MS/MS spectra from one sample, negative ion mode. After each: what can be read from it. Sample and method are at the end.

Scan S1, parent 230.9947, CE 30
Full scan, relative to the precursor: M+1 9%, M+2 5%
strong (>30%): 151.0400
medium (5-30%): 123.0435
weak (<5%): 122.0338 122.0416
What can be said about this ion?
Ion C8H7O6S-, likely [M-H]- of C8H8O6S; structure open. Class: Organic sulfuric acids and derivatives. Elutes at 0.5 min.
Fragment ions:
123.0435 C7H7O2-
151.0400 C8H7O3-

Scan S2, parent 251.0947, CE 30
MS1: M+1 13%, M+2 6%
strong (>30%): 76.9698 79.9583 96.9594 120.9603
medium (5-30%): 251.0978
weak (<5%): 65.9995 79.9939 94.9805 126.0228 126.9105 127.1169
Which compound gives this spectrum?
Ion C10H19O5S-, likely [M-H]- of C10H20O5S; structure open. Class: Organic sulfonic acids and derivatives. Elutes at 0.5 min.
Possible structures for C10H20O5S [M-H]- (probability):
0.47 2-octoxy-2-oxoethanesulfonic acid, CCCCCCCCOC(=O)CS(=O)(=O)O
0.06 2-(6-methylheptoxy)-2-oxoethanesulfonic acid, CC(C)CCCCCOC(=O)CS(=O)(=O)O
0.05 CCCCC(CC)COC(=O)CS(=O)(=O)O (in silico)
0.42 something else
Fragment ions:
76.9698 CHO2S-
96.9594 HO4S-
120.9603 C2HO4S-
251.0978 C10H19O5S- (precursor)

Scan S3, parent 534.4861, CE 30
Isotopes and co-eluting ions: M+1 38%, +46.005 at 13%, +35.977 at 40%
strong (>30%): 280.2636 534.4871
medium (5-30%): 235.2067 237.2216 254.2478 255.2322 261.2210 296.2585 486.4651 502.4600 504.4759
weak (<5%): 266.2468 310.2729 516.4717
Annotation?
Composition C34H64NO3-; not identified further. Class: Sphingolipids. Elutes at 0.6 min.
Fragment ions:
235.2067 C16H27O-
237.2216 C16H29O-
254.2478 C16H32NO-
255.2322 C16H31O2-
261.2210 C18H29O-
266.2468 C17H32NO-
280.2636 C18H34NO-
296.2585 C18H34NO2-
486.4651 C33H60NO-
502.4600 C33H60NO2-
504.4759 C33H62NO2-
534.4871 C34H64NO3- (precursor)

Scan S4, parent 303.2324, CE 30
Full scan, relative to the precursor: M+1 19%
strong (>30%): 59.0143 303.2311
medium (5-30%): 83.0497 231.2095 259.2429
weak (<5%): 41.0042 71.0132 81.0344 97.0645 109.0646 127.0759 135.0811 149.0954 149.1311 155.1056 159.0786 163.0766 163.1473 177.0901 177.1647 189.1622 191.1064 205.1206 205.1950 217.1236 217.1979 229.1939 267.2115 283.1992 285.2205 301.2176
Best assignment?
[M-H]- of FA 20:4, C20H32O2; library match, given at the level the spectrum supports. Compound class: fatty acid. Elutes at 0.6 min.
Fragment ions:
59.0143 C2H3O2-
71.0132 C3H3O2-
83.0497 C5H7O-
163.0766 C10H11O2-
177.0901 C11H13O2-
177.1647 C13H21-
191.1064 C12H15O2-
205.1950 C15H25-
217.1979 C16H25-
231.2095 C17H27-
259.2429 C19H31-
285.2205 C20H29O-
303.2311 C20H31O2- (precursor)

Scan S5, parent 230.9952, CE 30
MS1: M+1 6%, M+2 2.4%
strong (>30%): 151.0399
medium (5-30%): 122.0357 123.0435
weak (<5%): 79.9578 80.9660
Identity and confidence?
Ion C8H7O6S-, likely [M-H]- of C8H8O6S; structure open. Class: Organic sulfuric acids and derivatives. Elutes at 0.5 min.
Fragment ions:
123.0435 C7H7O2-
151.0399 C8H7O3-

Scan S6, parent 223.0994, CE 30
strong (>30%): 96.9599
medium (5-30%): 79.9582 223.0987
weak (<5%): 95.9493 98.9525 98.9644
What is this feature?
Ion C9H19O4S-, likely [M-H]- of C9H20O4S; structure open. Class: Organic sulfuric acids and derivatives. Elutes at 0.4 min.
Possible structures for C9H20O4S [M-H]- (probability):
0.11 Monononyl sulfate, CCCCCCCCCOS(=O)(=O)O
0.03 7-methyloctyl hydrogen sulfate, CC(C)CCCCCCOS(=O)(=O)O
0.03 3-methyloctyl hydrogen sulfate, CCCCCC(C)CCOS(=O)(=O)O
0.83 something else
Fragment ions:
96.9599 HO4S-
223.0987 C9H19O4S- (precursor)

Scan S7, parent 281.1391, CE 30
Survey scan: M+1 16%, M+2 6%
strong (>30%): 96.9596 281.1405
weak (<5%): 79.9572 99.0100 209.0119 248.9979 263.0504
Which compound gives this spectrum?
Ion C12H25O5S-, likely [M-H]- of C12H26O5S; structure open. Class: Organic sulfuric acids and derivatives. Elutes at 0.5 min.
Possible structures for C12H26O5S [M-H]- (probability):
0.12 12-hydroxydodecyl hydrogen sulfate, O=S(=O)(O)OCCCCCCCCCCCCO
0.06 2-hydroxydodecyl hydrogen sulfate, CCCCCCCCCCC(O)COS(=O)(=O)O
0.82 something else
Fragment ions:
96.9596 HO4S-
281.1405 C12H25O5S- (precursor)

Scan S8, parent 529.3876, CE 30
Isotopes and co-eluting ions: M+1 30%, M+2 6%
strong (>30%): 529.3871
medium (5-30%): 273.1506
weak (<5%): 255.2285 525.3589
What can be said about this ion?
Composition C33H53O5-; not identified further. Elutes at 0.5 min.
Possible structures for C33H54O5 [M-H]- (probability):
0.28 CCCCCCCCCCCCCCCC(=O)OCC1C2=C(CCC1(C)CC(=O)C=C(C)C)C(O)=COC2
0.72 something else
Fragment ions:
273.1506 C17H21O3-
529.3871 C33H53O5- (precursor)

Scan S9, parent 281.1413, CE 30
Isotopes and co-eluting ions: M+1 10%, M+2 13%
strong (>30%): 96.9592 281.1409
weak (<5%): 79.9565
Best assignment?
Ion C12H25O5S-, likely [M-H]- of C12H26O5S; structure open. Class: Organic sulfuric acids and derivatives. Elutes at 0.4 min.
Possible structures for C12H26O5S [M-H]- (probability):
0.12 12-hydroxydodecyl hydrogen sulfate, O=S(=O)(O)OCCCCCCCCCCCCO
0.06 2-hydroxydodecyl hydrogen sulfate, CCCCCCCCCCC(O)COS(=O)(=O)O
0.82 something else
Fragment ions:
96.9592 HO4S-
281.1409 C12H25O5S- (precursor)

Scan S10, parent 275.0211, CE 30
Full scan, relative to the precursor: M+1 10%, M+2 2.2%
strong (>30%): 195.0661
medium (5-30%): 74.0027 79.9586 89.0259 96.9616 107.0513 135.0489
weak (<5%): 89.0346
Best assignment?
Ion C10H11O7S-, likely [M-H]- of C10H12O7S; structure open. Elutes at 0.5 min.
Possible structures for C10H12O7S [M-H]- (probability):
0.16 COC(=O)C(O)Cc1ccc(OS(=O)(=O)O)cc1 (in silico)
0.84 something else
Fragment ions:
107.0513 C7H7O-
195.0661 C10H11O4-

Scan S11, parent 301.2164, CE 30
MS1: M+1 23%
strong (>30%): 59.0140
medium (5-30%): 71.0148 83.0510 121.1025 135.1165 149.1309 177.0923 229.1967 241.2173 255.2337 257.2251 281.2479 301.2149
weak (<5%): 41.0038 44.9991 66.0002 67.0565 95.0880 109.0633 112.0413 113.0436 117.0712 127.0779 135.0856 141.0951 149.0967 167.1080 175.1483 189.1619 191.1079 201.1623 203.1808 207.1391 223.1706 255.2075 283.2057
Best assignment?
Composition C20H29O2-; not identified further. Class: Fatty Acyls. Possibly formed in the source. Elutes at 0.6 min.
Fragment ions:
59.0140 C2H3O2-
71.0148 C3H3O2-
83.0510 C5H7O-
121.1025 C9H13-
135.1165 C10H15-
149.0967 C10H13O-
177.0923 C11H13O2-
203.1808 C15H23-
223.1706 C14H23O2-
229.1967 C17H25-
257.2251 C19H29-
301.2149 C20H29O2- (precursor)

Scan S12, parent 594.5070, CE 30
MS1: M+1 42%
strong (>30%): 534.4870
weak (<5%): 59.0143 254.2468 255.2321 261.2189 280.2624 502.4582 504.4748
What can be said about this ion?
Ion C36H68NO5-, likely [M+CH3COO]- of C34H65NO3; structure open. Elutes at 0.6 min.
Fragment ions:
534.4870 C34H64NO3-

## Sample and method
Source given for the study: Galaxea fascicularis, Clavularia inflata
MS platform: ABI Sciex 6600 TripleTOF
Preparation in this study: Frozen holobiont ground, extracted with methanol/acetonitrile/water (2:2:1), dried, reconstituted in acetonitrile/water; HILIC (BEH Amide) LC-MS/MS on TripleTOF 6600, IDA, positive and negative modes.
Time: 72 h
Treatment: heat stress (33 °C)
Method: HILIC, negative mode
Material: whole coral holobiont
Sample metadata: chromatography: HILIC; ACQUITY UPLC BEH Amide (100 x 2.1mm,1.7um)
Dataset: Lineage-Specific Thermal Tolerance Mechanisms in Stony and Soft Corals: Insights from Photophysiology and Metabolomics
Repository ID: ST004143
